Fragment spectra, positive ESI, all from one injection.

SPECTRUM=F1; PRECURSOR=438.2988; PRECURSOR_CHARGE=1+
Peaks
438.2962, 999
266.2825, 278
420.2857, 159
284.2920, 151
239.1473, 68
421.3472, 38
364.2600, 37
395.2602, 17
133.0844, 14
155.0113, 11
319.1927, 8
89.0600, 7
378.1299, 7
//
Lipid LPE O-16:1 (C21H44NO6P, [M+H]+); chains and positions are not fixed. Estimated probability 0.92. It comes off at 2.0 min.
Assigned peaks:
  438.2962: precursor
  420.2857: C21H43NO5P+ (loss of H2O)
  364.2600: C18H39NO4P+ (loss of C3H6O2)
  266.2825: C18H36N+

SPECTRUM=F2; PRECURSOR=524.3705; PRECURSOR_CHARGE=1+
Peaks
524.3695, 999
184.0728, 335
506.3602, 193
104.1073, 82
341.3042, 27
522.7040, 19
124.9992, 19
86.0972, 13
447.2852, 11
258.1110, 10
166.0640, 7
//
Lipid: LPC 18:0 (C26H54NO7P, [M+H]+). It comes off at 2.5 min.
Assigned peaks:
  524.3695: precursor
  506.3602: C26H53NO6P+ (loss of H2O)
  341.3042: C21H41O3+
  184.0728: C5H15NO4P+
  124.9992: C2H6O4P+
  104.1073: C5H14NO+

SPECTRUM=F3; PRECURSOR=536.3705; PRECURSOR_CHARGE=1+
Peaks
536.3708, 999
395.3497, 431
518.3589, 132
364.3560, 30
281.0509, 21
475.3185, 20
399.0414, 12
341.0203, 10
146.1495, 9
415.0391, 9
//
LPE 22:1, C27H54NO7P, [M+H]+; lysophosphatidylethanolamine by its class-specific fragments. It comes off at 3.6 min.
Assigned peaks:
  536.3708: precursor
  518.3589: C27H53NO6P+ (loss of H2O)
  475.3185: C25H48O6P+ (loss of C2H7NO)
  395.3497: C25H47O3+
  364.3560: C24H46NO+

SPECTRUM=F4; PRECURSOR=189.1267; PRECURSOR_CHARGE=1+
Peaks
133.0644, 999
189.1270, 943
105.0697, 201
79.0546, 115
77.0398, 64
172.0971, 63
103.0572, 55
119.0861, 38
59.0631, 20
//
Ion formula C13H17O+; adduct and structure open. Estimated probability 0.99. It comes off at 1.6 min.
Chance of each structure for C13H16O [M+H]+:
  1-(4-ethylphenyl)-3-methylbut-2-en-1-one, CCc1ccc(C(=O)C=C(C)C)cc1: 0.12
  other: 0.88
Assigned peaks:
  189.1270: precursor
  133.0644: C9H9O+ (loss of C4H8)
  105.0697: C8H9+ (loss of C5H8O)
  79.0546: C6H7+

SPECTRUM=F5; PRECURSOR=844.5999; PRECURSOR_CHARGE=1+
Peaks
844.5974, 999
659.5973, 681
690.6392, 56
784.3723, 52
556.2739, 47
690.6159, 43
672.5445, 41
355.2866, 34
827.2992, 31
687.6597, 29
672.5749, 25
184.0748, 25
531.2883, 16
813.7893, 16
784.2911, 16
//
Lipid: PS 40:2 (C46H86NO10P, [M+H]+). It comes off at 2.3 min.
Assigned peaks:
  844.5974: precursor
  690.6392: C44H84NO4+
  659.5973: C43H79O4+

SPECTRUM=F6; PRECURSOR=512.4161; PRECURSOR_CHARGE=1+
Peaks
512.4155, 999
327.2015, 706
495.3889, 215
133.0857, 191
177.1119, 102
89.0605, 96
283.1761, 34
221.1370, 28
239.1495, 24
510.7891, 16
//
C26H58NO8+; most likely C26H54O8 as [M+NH4]+. No structure assigned. Class: Organooxygen compounds. Estimated probability 0.97. It comes off at 1.7 min.
Chance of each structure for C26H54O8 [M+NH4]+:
  Dodecylheptaglycol, CCCCCCCCCCCCOCCOCCOCCOCCOCCOCCOCCO: 0.18
  CCCCCCCCCCC(C)OCCOCCOCCOCCOCCOCCOCCO (in silico): 0.07
  CCCCCCCC(CCCC)OCCOCCOCCOCCOCCOCCOCCO: 0.06
  other: 0.69
Assigned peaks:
  512.4155: precursor
  495.3889: C26H55O8+ (loss of NH3)
  327.2015: C14H31O8+
  283.1761: C12H27O7+
  177.1119: C8H17O4+
  133.0857: C6H13O3+
  89.0605: C4H9O2+

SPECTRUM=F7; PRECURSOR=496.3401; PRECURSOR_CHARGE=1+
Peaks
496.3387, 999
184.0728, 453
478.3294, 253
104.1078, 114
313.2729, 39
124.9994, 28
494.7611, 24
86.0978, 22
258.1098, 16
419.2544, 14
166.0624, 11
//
Lipid: LPC 16:0 (C24H50NO7P, [M+H]+). It comes off at 1.7 min.
Assigned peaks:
  496.3387: precursor
  478.3294: C24H49NO6P+ (loss of H2O)
  313.2729: C19H37O3+
  184.0728: C5H15NO4P+
  124.9994: C2H6O4P+
  104.1078: C5H14NO+

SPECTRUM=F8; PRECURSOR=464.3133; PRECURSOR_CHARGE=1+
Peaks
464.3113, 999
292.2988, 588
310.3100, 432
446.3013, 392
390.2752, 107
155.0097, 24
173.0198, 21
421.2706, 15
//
Lipid LPE O-18:2 (C23H46NO6P, [M+H]+); chains and positions are not fixed. Estimated probability 0.95. It comes off at 2.2 min.
Assigned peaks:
  464.3113: precursor
  446.3013: C23H45NO5P+ (loss of H2O)
  390.2752: C20H41NO4P+ (loss of C3H6O2)
  310.3100: C20H40NO+
  292.2988: C20H38N+
  155.0097: C3H8O5P+

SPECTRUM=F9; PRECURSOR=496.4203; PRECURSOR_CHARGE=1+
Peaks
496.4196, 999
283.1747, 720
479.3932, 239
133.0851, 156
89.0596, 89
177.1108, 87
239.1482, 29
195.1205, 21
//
C26H58NO7+; most likely C26H54O7 as [M+NH4]+. No structure assigned. Class: Organooxygen compounds. Estimated probability 0.99. It comes off at 2.4 min.
Chance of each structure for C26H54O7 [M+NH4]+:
  3,6,9,12,15,18-Hexaoxadotriacontan-1-ol, CCCCCCCCCCCCCCOCCOCCOCCOCCOCCOCCO: 0.30
  CCCCCCCCCCCCC(C)OCCOCCOCCOCCOCCOCCO (in silico): 0.07
  other: 0.63
Assigned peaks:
  496.4196: precursor
  479.3932: C26H55O7+ (loss of NH3)
  283.1747: C12H27O7+
  239.1482: C10H23O6+

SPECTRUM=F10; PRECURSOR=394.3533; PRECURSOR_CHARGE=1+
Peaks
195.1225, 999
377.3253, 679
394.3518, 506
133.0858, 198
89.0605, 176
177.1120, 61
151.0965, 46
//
C21H48NO5+; most likely C21H44O5 as [M+NH4]+. No structure assigned. Class: Organooxygen compounds. Estimated probability 0.95. It comes off at 2.2 min.
Chance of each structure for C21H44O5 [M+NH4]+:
  2-[2-[2-(2-tridecoxyethoxy)ethoxy]ethoxy]ethanol, CCCCCCCCCCCCCOCCOCCOCCOCCO: 0.26
  2-[2-[2-[2-(11-methyldodecoxy)ethoxy]ethoxy]ethoxy]ethanol, CC(C)CCCCCCCCCCOCCOCCOCCOCCO: 0.03
  other: 0.71
Assigned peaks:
  394.3518: precursor
  377.3253: C21H45O5+ (loss of NH3)
  195.1225: C8H19O5+
  151.0965: C6H15O4+

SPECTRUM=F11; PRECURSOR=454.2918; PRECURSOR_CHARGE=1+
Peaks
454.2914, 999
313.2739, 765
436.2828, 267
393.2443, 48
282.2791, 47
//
Level 3: LPE 16:0 | C21H44NO7P | [M+H]+. Branching and the place of the chain on the backbone are not determined. It comes off at 1.7 min.
Assigned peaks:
  454.2914: precursor
  436.2828: C21H43NO6P+ (loss of H2O)
  313.2739: C19H37O3+
  282.2791: C18H36NO+

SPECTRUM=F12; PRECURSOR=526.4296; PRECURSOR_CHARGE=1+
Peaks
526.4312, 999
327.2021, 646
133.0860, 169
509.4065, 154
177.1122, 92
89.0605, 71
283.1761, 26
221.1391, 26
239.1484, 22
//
C27H60NO8+; most likely C27H56O8 as [M+NH4]+. No structure assigned. Class: Organooxygen compounds. Estimated probability 0.92. It comes off at 1.9 min.
Assigned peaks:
  526.4312: precursor
  509.4065: C27H57O8+ (loss of NH3)
  327.2021: C14H31O8+
  283.1761: C12H27O7+

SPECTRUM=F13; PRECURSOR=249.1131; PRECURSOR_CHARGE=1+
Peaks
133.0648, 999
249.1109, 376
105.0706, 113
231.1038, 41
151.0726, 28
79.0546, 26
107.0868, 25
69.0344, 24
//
Ion formula C14H17O4+; adduct and structure open. Estimated probability 1.00. It comes off at 1.3 min.
Assigned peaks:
  249.1109: precursor
  133.0648: C9H9O+
  105.0706: C8H9+

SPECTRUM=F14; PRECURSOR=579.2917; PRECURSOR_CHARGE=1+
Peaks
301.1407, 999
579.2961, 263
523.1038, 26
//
Ion formula C32H44NaO8+; adduct and structure open. Estimated probability 0.98. It comes off at 1.5 min.
Assigned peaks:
  579.2961: precursor
  301.1407: C16H22NaO4+

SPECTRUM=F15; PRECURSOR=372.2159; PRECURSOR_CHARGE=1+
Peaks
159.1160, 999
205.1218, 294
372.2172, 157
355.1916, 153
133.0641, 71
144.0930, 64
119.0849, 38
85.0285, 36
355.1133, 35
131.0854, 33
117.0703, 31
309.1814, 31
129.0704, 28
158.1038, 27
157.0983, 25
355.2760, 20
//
C22H30NO4+; most likely C22H26O4 as [M+NH4]+. No structure assigned. Estimated probability 0.93. It comes off at 1.5 min.
Assigned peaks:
  372.2172: precursor
  355.1916: C22H27O4+ (loss of NH3)
  205.1218: C13H17O2+
  159.1160: C12H15+
  133.0641: C9H9O+

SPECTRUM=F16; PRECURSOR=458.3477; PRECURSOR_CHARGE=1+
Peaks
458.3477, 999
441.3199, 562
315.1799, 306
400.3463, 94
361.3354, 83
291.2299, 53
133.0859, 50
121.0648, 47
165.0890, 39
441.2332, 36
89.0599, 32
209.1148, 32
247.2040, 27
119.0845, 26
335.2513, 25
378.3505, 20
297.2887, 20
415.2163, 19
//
C25H48NO6+; most likely C25H44O6 as [M+NH4]+. No structure assigned. Class: Benzene and substituted derivatives. Estimated probability 0.96. It comes off at 1.6 min.
Chance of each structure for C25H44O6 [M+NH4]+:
  CCCCCCC(C)(C)c1ccc(OCCOCCOCCOCCOCCO)cc1: 0.50
  CCCCCCCCCc1ccc(OCCOCCOCCOCCOCCO)cc1: 0.06
  CCC(C)CCC(CC)c1ccc(OCCOCCOCCOCCOCCO)cc1: 0.04
  CCCCCC(C)(CC)c1ccc(OCCOCCOCCOCCOCCO)cc1: 0.04
  other: 0.36
Assigned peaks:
  458.3477: precursor
  441.3199: C25H45O6+ (loss of NH3)
  361.3354: C24H43NO+•
  315.1799: C16H27O6+
  247.2040: C17H27O+
  121.0648: C8H9O+
  119.0845: C9H11+

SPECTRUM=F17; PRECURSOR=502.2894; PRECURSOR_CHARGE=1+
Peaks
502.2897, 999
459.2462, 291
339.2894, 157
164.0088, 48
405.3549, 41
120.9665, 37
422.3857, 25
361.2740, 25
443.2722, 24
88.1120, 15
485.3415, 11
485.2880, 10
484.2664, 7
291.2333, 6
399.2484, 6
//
C23H46NNaO7P+; most likely C23H46NO7P as [M+Na]+. No structure assigned. Class: Glycerophospholipids. Estimated probability 1.00. It comes off at 1.7 min.
Assigned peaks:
  502.2897: precursor
  459.2462: C21H41NaO7P+ (loss of C2H5N)
  339.2894: C21H39O3+
  164.0088: C2H8NNaO4P+
  88.1120: C5H14N+

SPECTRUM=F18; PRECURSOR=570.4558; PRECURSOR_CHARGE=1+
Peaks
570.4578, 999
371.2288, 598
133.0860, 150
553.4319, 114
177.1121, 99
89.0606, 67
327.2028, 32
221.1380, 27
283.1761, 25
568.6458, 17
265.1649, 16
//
C29H64NO9+; most likely C29H60O9 as [M+NH4]+. No structure assigned. Class: Organooxygen compounds. Estimated probability 0.96. It comes off at 1.9 min.
Chance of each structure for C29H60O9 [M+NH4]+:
  CCCCCCCCCCCC(C)OCCOCCOCCOCCOCCOCCOCCOCCO: 0.23
  CCCCCCCCCCCCCOCCOCCOCCOCCOCCOCCOCCOCCO: 0.06
  CCCCCCC(CCCCCC)OCCOCCOCCOCCOCCOCCOCCOCCO (in silico): 0.03
  other: 0.68
Assigned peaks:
  570.4578: precursor
  553.4319: C29H61O9+ (loss of NH3)
  371.2288: C16H35O9+
  327.2028: C14H31O8+
  283.1761: C12H27O7+
  221.1380: C10H21O5+
  177.1121: C8H17O4+
  133.0860: C6H13O3+

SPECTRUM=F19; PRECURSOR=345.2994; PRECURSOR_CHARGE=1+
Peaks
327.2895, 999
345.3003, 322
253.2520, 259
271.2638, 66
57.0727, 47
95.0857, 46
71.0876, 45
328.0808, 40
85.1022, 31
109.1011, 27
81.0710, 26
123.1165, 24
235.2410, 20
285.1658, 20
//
Ion formula C20H41O4+; adduct and structure open. Class: Glycerolipids. Estimated probability 1.00. It comes off at 3.3 min.
Assigned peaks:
  345.3003: precursor
  327.2895: C20H39O3+ (loss of H2O)
  271.2638: C17H35O2+ (loss of C3H6O2)
  253.2520: C17H33O+ (loss of C3H8O3)
  95.0857: C7H11+

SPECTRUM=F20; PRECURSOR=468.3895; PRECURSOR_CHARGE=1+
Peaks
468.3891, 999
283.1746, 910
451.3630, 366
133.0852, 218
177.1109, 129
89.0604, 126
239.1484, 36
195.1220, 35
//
C24H54NO7+; most likely C24H50O7 as [M+NH4]+. No structure assigned. Class: Organooxygen compounds. Estimated probability 0.98. It comes off at 1.7 min.
Chance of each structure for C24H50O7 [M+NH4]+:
  Hexaethylene glycol monododecyl ether, CCCCCCCCCCCCOCCOCCOCCOCCOCCOCCO: 0.45
  CCCCCCCCCCC(C)OCCOCCOCCOCCOCCOCCO (in silico): 0.04
  CCCCCCCC(CCCC)OCCOCCOCCOCCOCCOCCO: 0.03
  other: 0.48
Assigned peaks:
  468.3891: precursor
  451.3630: C24H51O7+ (loss of NH3)
  283.1746: C12H27O7+

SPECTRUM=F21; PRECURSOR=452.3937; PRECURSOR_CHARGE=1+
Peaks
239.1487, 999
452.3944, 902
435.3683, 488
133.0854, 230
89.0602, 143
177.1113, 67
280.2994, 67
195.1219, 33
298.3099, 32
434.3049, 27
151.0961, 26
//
C24H54NO6+; most likely C24H50O6 as [M+NH4]+. No structure assigned. Class: Organooxygen compounds. Estimated probability 0.98. It comes off at 2.5 min.
Chance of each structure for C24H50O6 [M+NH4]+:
  CCCCCCCCCCCCCCOCCOCCOCCOCCOCCO: 0.43
  CCCCCCCCCCCCC(C)OCCOCCOCCOCCOCCO (in silico): 0.05
  other: 0.52
Assigned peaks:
  452.3944: precursor
  435.3683: C24H51O6+ (loss of NH3)
  239.1487: C10H23O6+

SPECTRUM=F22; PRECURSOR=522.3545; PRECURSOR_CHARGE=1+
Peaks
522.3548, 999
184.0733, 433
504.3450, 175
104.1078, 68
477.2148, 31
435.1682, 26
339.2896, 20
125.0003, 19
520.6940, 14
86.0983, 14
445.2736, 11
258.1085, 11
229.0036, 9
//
Level 3: LPC 18:1 | C26H52NO7P | [M+H]+. It comes off at 1.8 min.
Assigned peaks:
  522.3548: precursor
  504.3450: C26H51NO6P+ (loss of H2O)
  339.2896: C21H39O3+
  184.0733: C5H15NO4P+
  125.0003: C2H6O4P+
  104.1078: C5H14NO+

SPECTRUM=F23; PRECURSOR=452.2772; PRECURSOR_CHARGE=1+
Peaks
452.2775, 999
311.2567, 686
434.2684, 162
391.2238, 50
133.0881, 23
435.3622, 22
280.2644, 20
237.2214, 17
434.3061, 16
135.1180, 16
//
Fragments are those of a lysophosphatidylethanolamine. Mass fits LPE 16:1, C21H42NO7P, as [M+H]+. It comes off at 1.2 min.
Assigned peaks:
  452.2775: precursor
  434.2684: C21H41NO6P+ (loss of H2O)
  391.2238: C19H36O6P+ (loss of C2H7NO)
  311.2567: C19H35O3+

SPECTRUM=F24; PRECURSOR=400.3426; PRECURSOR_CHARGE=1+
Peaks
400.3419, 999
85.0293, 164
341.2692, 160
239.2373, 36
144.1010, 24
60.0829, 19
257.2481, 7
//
Ion formula C23H46NO4+; adduct and structure open. Class: Fatty Acyls. Estimated probability 1.00. It comes off at 1.7 min.
Assigned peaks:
  400.3419: precursor
  341.2692: C20H37O4+ (loss of C3H9N)
  257.2481: C16H33O2+
  239.2373: C16H31O+
  144.1010: C7H14NO2+
  85.0293: C4H5O2+

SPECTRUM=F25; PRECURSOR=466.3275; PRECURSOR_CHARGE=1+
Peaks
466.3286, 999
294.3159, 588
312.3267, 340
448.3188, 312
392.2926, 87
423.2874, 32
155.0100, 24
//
C23H49NO6P+; most likely C23H48NO6P as [M+H]+. No structure assigned. Class: Glycerophospholipids. Estimated probability 0.98. It comes off at 2.9 min.
Assigned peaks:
  466.3286: precursor
  448.3188: C23H47NO5P+ (loss of H2O)
  423.2874: C21H44O6P+ (loss of C2H5N)
  392.2926: C20H43NO4P+ (loss of C3H6O2)
  312.3267: C20H42NO+
  294.3159: C20H40N+
  155.0100: C3H8O5P+

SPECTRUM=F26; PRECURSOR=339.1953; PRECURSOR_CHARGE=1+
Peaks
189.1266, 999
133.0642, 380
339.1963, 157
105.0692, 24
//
Ion formula C22H27O3+; adduct and structure open. Estimated probability 0.99. It comes off at 1.6 min.
Assigned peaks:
  339.1963: precursor
  189.1266: C13H17O+
  133.0642: C9H9O+

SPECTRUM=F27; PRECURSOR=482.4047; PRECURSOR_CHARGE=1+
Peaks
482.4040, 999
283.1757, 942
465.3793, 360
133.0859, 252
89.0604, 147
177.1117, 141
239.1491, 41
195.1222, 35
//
C25H56NO7+; most likely C25H52O7 as [M+NH4]+. No structure assigned. Class: Organooxygen compounds. Estimated probability 0.94. It comes off at 2.0 min.
Chance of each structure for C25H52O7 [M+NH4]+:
  CCCCCCCCCCCCCOCCOCCOCCOCCOCCOCCO: 0.22
  CCCCCCCCCCCC(C)OCCOCCOCCOCCOCCOCCO (in silico): 0.10
  other: 0.68
Assigned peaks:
  482.4040: precursor
  465.3793: C25H53O7+ (loss of NH3)
  283.1757: C12H27O7+
  239.1491: C10H23O6+

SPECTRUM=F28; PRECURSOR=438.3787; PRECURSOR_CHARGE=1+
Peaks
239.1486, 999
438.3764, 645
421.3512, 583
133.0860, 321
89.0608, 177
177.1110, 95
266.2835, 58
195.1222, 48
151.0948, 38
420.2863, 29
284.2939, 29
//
C23H52NO6+; most likely C23H48O6 as [M+NH4]+. No structure assigned. Class: Organooxygen compounds. Estimated probability 0.98. It comes off at 2.2 min.
Chance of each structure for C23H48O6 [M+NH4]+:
  2-[2-[2-[2-(2-tridecoxyethoxy)ethoxy]ethoxy]ethoxy]ethanol, CCCCCCCCCCCCCOCCOCCOCCOCCOCCO: 0.20
  CCCCCCCCCCCC(C)OCCOCCOCCOCCOCCO (in silico): 0.08
  CC(C)CC(C)CCCC(C)CCOCCOCCOCCOCCOCCO: 0.03
  other: 0.69
Assigned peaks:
  438.3764: precursor
  421.3512: C23H49O6+ (loss of NH3)
  239.1486: C10H23O6+
  195.1222: C8H19O5+

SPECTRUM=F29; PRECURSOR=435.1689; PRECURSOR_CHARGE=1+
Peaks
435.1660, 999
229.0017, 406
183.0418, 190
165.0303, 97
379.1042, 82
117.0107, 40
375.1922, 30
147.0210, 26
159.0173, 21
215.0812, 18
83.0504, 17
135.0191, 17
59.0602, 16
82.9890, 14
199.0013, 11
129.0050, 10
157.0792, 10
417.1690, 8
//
C19H33O7P2+; most likely C19H32O7P2 as [M+H]+. No structure assigned. Class: Benzene and substituted derivatives. Estimated probability 0.94. It comes off at 1.8 min.
Chance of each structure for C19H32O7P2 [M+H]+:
  CC(C)(C)c1ccc(OP2OCC(CO)(COP(O)O)CO2)c(C(C)(C)C)c1 (in silico): 0.20
  other: 0.80
Assigned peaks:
  435.1660: precursor
  229.0017: C5H11O6P2+
  165.0303: C5H10O4P+
  147.0210: C5H8O3P+

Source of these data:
Species: Mus musculus
Material: sciatic nerve
Time: 24 weeks of age
Strain: C57BL/6
Treatment: high-fat diet, diet reversed to control
Project: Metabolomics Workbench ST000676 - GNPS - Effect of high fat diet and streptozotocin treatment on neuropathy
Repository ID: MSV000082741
